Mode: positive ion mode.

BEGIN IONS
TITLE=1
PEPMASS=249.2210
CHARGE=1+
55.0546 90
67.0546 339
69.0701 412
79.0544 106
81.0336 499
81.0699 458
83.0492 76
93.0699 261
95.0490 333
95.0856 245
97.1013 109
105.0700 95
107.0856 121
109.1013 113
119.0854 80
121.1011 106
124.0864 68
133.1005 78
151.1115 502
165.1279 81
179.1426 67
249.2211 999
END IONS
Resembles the [M+H]+ spectrum of FA 18:3;O (m/z 295.2268); the precursor differs by -CH2O2. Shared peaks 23, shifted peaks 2. That gives C17H28O ([M+H]+). Treat the relationship as a lead only. RT = 394 s.
Peak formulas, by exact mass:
55.0546: C4H7+
67.0546: C5H7+
69.0701: C5H9+
79.0544: C6H7+
81.0336: C5H5O+
81.0699: C6H9+
83.0492: C5H7O+
93.0699: C7H9+
95.0490: C6H7O+
95.0856: C7H11+
97.1013: C7H13+
105.0700: C8H9+
107.0856: C8H11+
109.1013: C8H13+
119.0854: C9H11+
121.1011: C9H13+
133.1005: C10H13+
151.1115: C10H15O+ (loss of C7H14)
165.1279: C11H17O+ (loss of C6H12)
179.1426: C12H19O+ (loss of C5H10)
249.2211: precursor

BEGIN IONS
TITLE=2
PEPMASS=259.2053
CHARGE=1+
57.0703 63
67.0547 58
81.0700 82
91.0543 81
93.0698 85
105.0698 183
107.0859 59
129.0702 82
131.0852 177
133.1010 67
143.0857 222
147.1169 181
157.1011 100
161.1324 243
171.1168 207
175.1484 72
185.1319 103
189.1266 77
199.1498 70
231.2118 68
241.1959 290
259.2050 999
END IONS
Composition C18H27O+; not identified further. Confidence 1.00. RT = 395 s.
Peak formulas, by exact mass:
57.0703: C4H9+
67.0547: C5H7+
81.0700: C6H9+
91.0543: C7H7+
93.0698: C7H9+
105.0698: C8H9+
107.0859: C8H11+
129.0702: C10H9+
131.0852: C10H11+
133.1010: C10H13+
143.0857: C11H11+
147.1169: C11H15+
157.1011: C12H13+
161.1324: C12H17+ (loss of C6H10O)
171.1168: C13H15+ (loss of C5H12O)
175.1484: C13H19+ (loss of C5H8O)
185.1319: C14H17+ (loss of C4H10O)
189.1266: C13H17O+ (loss of C5H10)
241.1959: C18H25+ (loss of H2O)
259.2050: precursor

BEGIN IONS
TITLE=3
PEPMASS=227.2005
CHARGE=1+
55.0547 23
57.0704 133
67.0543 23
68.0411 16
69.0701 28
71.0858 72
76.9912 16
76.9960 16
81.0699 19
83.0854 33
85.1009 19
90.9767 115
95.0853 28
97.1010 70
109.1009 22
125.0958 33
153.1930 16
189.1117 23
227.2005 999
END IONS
Composition C14H27O2+; not identified further. Confidence 1.00. RT = 405 s.
Peak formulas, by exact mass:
55.0547: C4H7+
57.0704: C4H9+
67.0543: C5H7+
69.0701: C5H9+
71.0858: C5H11+
81.0699: C6H9+
83.0854: C6H11+
85.1009: C6H13+
95.0853: C7H11+
97.1010: C7H13+
109.1009: C8H13+
125.0958: C8H13O+
227.2005: precursor

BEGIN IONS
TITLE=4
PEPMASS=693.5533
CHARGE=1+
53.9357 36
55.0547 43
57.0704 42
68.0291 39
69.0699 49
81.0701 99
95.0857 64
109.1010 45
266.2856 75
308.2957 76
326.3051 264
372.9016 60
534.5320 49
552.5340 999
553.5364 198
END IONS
Ion C37H78N2O7P+, likely [M+H]+ of C37H77N2O7P; structure open. Likely class: Organic phosphoric acids and derivatives. Confidence 0.94. RT = 425 s.
Peak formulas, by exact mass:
55.0547: C4H7+
57.0704: C4H9+
69.0699: C5H9+
81.0701: C6H9+
95.0857: C7H11+
109.1010: C8H13+
326.3051: C20H40NO2+
552.5340: C35H70NO3+

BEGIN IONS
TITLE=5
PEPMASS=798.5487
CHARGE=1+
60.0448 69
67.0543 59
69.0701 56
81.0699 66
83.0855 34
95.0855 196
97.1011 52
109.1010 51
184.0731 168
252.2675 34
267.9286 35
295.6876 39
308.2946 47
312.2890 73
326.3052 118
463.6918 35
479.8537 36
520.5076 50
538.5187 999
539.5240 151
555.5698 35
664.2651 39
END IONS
Ion C40H81NO12P+, likely [M+H]+ of C40H80NO12P; structure open. Confidence 0.94. RT = 441 s.
Peak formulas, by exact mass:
60.0448: C2H6NO+
67.0543: C5H7+
69.0701: C5H9+
81.0699: C6H9+
95.0855: C7H11+
97.1011: C7H13+
109.1010: C8H13+
184.0731: C5H15NO4P+
308.2946: C20H38NO+
312.2890: C19H38NO2+
326.3052: C20H40NO2+
520.5076: C34H66NO2+
538.5187: C34H68NO3+

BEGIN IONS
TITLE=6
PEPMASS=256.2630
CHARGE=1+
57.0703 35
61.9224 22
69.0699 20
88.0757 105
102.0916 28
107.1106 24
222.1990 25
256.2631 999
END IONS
Ion C16H34NO+, likely [M+H]+ of C16H33NO; structure open. Confidence 0.94. RT = 455 s.
Chance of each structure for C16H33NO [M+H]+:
Palmitamide, CCCCCCCCCCCCCCCC(N)=O, p=0.42
4-Dodecylmorpholine, CCCCCCCCCCCCN1CCOCC1, p=0.04
not listed, p=0.54
Peak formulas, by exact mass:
57.0703: C4H9+
69.0699: C5H9+
88.0757: C4H10NO+
102.0916: C5H12NO+
256.2631: precursor

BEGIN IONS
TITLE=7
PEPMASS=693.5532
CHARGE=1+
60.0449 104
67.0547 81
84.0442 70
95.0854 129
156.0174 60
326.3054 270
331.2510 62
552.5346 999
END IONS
Ion C37H78N2O7P+, likely [M+H]+ of C37H77N2O7P; structure open. Likely class: Organic phosphoric acids and derivatives. Confidence 0.93. RT = 455 s.
Peak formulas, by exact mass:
60.0449: C2H6NO+
67.0547: C5H7+
84.0442: C4H6NO+
95.0854: C7H11+
326.3054: C20H40NO2+
552.5346: C35H70NO3+

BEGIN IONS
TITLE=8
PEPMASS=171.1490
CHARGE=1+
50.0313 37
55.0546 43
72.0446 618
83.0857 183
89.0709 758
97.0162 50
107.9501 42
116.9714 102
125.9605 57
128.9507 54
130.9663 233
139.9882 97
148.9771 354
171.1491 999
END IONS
Ion C9H19N2O+, likely [M+H]+ of C9H18N2O; structure open. Confidence 0.96. RT = 465 s.
Chance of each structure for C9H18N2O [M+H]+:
3-Cyclohexyl-1,1-dimethylurea, CN(C)C(=O)NC1CCCCC1, p=0.50
not listed, p=0.50
Peak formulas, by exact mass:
55.0546: C4H7+
72.0446: C3H6NO+ (loss of C6H13N)
83.0857: C6H11+ (loss of C3H8N2O)
89.0709: C3H9N2O+ (loss of C6H10)
171.1491: precursor

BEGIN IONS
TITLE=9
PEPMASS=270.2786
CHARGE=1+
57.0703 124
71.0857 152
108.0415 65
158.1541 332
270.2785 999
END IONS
Ion C17H36NO+, likely [M+H]+ of C17H35NO; structure open. Confidence 0.97. RT = 470 s.
Chance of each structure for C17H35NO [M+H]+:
N,N-bis(2-ethylhexyl)formamide, CCCCC(CC)CN(C=O)CC(CC)CCCC, p=0.28
N,N-dioctylformamide, CCCCCCCCN(C=O)CCCCCCCC, p=0.06
N-octylnonanamide, CCCCCCCCNC(=O)CCCCCCCC, p=0.04
not listed, p=0.62
Peak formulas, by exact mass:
57.0703: C4H9+
71.0857: C5H11+
158.1541: C9H20NO+
270.2785: precursor

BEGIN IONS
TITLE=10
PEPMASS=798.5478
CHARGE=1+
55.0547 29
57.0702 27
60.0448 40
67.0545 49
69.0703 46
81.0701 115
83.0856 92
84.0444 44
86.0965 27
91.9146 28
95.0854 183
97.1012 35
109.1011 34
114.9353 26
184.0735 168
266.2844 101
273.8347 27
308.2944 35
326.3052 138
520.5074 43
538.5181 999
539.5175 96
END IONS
Ion C40H81NO12P+, likely [M+H]+ of C40H80NO12P; structure open. Likely class: Sphingolipids. Confidence 0.94. RT = 471 s.
Peak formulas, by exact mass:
67.0545: C5H7+
69.0703: C5H9+
81.0701: C6H9+
83.0856: C6H11+
84.0444: C4H6NO+
95.0854: C7H11+
184.0735: C5H15NO4P+
266.2844: C18H36N+
326.3052: C20H40NO2+
520.5074: C34H66NO2+
538.5181: C34H68NO3+
539.5175: C38H67O+

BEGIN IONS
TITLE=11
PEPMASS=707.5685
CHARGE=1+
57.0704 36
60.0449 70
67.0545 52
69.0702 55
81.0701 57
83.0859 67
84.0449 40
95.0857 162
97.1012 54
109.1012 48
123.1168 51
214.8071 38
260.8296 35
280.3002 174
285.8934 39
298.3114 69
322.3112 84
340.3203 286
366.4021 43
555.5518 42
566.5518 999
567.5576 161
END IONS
Ion C38H80N2O7P+, likely [M+H]+ of C38H79N2O7P; structure open. Likely class: Organic phosphoric acids and derivatives. Confidence 0.96. RT = 490 s.
Peak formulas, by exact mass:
60.0449: C2H6NO+
67.0545: C5H7+
69.0702: C5H9+
81.0701: C6H9+
83.0859: C6H11+
84.0449: C4H6NO+
95.0857: C7H11+
97.1012: C7H13+
109.1012: C8H13+
123.1168: C9H15+
280.3002: C19H38N+
322.3112: C21H40NO+
340.3203: C21H42NO2+
566.5518: C36H72NO3+

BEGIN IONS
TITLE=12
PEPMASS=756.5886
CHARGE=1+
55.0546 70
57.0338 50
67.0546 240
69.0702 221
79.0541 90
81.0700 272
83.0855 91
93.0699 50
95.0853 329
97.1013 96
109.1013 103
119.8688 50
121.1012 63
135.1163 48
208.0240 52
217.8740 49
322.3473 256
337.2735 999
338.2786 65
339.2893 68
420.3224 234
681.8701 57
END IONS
Composition C43H83NO7P+; not identified further. Confidence 0.99. RT = 505 s.
Peak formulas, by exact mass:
55.0546: C4H7+
57.0338: C3H5O+
67.0546: C5H7+
69.0702: C5H9+
79.0541: C6H7+
81.0700: C6H9+
83.0855: C6H11+
93.0699: C7H9+
95.0853: C7H11+
97.1013: C7H13+
109.1013: C8H13+
121.1012: C9H13+
135.1163: C10H15+
322.3473: C22H44N+
337.2735: C21H37O3+
339.2893: C21H39O3+
420.3224: C22H47NO4P+

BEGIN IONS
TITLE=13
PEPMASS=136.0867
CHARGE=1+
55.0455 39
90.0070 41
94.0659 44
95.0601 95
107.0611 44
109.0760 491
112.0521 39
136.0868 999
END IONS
Composition C7H10N3+; not identified further. Confidence 1.00. RT = 518 s.
Peak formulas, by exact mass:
94.0659: C6H8N+ (loss of CH2N2)
95.0601: C5H7N2+ (loss of C2H3N)
107.0611: C6H7N2+ (loss of CH3N)
109.0760: C6H9N2+ (loss of HCN)
136.0868: precursor

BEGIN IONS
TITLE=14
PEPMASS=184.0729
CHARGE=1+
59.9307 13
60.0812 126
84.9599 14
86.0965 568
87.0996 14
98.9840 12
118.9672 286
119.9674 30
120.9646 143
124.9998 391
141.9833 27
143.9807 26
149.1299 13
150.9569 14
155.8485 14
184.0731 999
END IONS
Composition C5H15NO4P+; not identified further. Confidence 1.00. RT = 519 s.
Peak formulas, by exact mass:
60.0812: C3H10N+
86.0965: C5H12N+ (loss of H3PO4)
124.9998: C2H6O4P+ (loss of C3H9N)
184.0731: precursor

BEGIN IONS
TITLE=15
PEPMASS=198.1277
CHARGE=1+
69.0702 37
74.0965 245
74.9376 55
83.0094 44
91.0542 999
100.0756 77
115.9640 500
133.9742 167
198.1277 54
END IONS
Composition C14H16N+; not identified further. Confidence 0.97. RT = 522 s.
Peak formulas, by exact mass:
91.0542: C7H7+
198.1277: precursor

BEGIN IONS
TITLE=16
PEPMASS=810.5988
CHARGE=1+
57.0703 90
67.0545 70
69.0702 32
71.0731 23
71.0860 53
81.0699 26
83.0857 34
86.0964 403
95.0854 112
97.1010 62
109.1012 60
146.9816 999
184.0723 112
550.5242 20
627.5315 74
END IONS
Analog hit: PC 34:1 | [M+Na]+ | delta +28.0313 | +C2H4. (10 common, 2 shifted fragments) Formula C44H86NO8P, [M+Na]+. Treat the relationship as a lead only. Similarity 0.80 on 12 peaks. RT = 523 s.
Peak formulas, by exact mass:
71.0860: C5H11+
81.0699: C6H9+
83.0857: C6H11+
86.0964: C5H12N+
95.0854: C7H11+
97.1010: C7H13+
109.1012: C8H13+
146.9816: C2H5NaO4P+
627.5315: C39H72NaO4+

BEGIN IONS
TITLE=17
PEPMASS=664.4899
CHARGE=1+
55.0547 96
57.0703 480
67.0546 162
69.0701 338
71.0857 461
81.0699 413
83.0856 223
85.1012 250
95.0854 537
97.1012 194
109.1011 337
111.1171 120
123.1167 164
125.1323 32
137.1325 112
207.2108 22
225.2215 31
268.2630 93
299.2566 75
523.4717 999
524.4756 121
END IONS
PE 30:0, C35H70NO8P, [M+H]+; phosphatidylethanolamine by its class-specific fragments. RT = 524 s.
Peak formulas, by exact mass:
55.0547: C4H7+
57.0703: C4H9+
67.0546: C5H7+
69.0701: C5H9+
71.0857: C5H11+
81.0699: C6H9+
83.0856: C6H11+
85.1012: C6H13+
95.0854: C7H11+
97.1012: C7H13+
109.1011: C8H13+
111.1171: C8H15+
123.1167: C9H15+
137.1325: C10H17+
268.2630: C17H34NO+
523.4717: C33H63O4+

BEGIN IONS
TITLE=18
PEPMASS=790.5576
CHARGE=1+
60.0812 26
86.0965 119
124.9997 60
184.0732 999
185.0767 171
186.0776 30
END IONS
Ion C42H81NO10P+, likely [M+H]+ of C42H80NO10P; structure open. Likely class: Glycerophospholipids. Confidence 0.94. RT = 524 s.
Peak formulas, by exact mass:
86.0965: C5H12N+
124.9997: C2H6O4P+
184.0732: C5H15NO4P+

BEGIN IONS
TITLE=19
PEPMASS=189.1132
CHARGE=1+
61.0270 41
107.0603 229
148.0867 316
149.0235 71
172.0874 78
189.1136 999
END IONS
Composition C10H13N4+; not identified further. Confidence 1.00. RT = 530 s.
Peak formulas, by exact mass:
107.0603: C6H7N2+ (loss of C4H6N2)
148.0867: C8H10N3+ (loss of C2H3N)
172.0874: C10H10N3+ (loss of NH3)
189.1136: precursor

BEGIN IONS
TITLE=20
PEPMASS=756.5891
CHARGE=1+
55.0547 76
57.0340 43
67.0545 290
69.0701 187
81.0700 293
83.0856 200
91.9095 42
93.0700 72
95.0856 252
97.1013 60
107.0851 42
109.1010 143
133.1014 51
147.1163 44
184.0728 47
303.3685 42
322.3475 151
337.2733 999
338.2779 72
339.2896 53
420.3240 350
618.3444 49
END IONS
Composition C43H83NO7P+; not identified further. Confidence 0.99. RT = 535 s.
Peak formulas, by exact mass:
55.0547: C4H7+
57.0340: C3H5O+
67.0545: C5H7+
69.0701: C5H9+
81.0700: C6H9+
83.0856: C6H11+
93.0700: C7H9+
95.0856: C7H11+
97.1013: C7H13+
107.0851: C8H11+
109.1010: C8H13+
133.1014: C10H13+
147.1163: C11H15+
184.0728: C5H15NO4P+
322.3475: C22H44N+
337.2733: C21H37O3+
339.2896: C21H39O3+
420.3240: C22H47NO4P+

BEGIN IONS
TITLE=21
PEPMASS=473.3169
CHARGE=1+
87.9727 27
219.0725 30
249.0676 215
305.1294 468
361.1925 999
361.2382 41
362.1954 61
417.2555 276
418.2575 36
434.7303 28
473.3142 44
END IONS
Ion C29H46O3P+, likely [M+H]+ of C29H45O3P; structure open. Confidence 0.93. RT = 544 s.
Chance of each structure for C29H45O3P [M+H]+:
CC(C)(C)c1ccc(OP(C)(=O)Oc2ccc(C(C)(C)C)cc2C(C)(C)C)c(C(C)(C)C)c1, p=0.25
bis(2,4-ditert-butylphenyl) methyl phosphite, COP(Oc1ccc(C(C)(C)C)cc1C(C)(C)C)Oc1ccc(C(C)(C)C)cc1C(C)(C)C, p=0.14
Cc1cc(C(C)(C)C)c(OP(O)Oc2ccc(C(C)(C)C)cc2C(C)(C)C)c(C(C)(C)C)c1, p=0.11
not listed, p=0.50
Peak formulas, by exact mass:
249.0676: C13H14O3P+
305.1294: C17H22O3P+
361.1925: C21H30O3P+
417.2555: C25H38O3P+ (loss of C4H8)
473.3142: precursor

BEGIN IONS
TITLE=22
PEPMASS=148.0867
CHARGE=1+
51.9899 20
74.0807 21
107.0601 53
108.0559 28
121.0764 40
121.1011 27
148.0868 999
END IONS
Composition C8H10N3+; not identified further. Confidence 0.98. RT = 548 s.
Peak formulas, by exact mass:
107.0601: C6H7N2+ (loss of C2H3N)
108.0559: C5H6N3+ (loss of C3H4)
121.0764: C7H9N2+ (loss of HCN)
148.0868: precursor

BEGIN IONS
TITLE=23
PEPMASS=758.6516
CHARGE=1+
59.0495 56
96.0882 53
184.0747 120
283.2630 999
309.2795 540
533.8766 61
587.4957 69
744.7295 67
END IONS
No confident match or formula. RT = 569 s

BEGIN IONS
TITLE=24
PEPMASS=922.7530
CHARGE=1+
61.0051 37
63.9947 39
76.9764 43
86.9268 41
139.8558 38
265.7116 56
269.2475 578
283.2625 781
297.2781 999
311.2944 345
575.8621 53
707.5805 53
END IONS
Unknown. RT = 579 s

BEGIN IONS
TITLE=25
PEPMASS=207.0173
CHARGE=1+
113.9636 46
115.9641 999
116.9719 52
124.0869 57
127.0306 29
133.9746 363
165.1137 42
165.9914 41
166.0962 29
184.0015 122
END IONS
Unassigned. RT = 703 s

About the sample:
Organism or sample type: Homo sapiens
Acquired on: Q Exactive
Time: visit 2
Method: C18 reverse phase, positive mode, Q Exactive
Material: stool
Treatment: sleep restriction/sleep loss
Extract: ethanol-water (9:1)
Dataset: ONR Primary - Stool
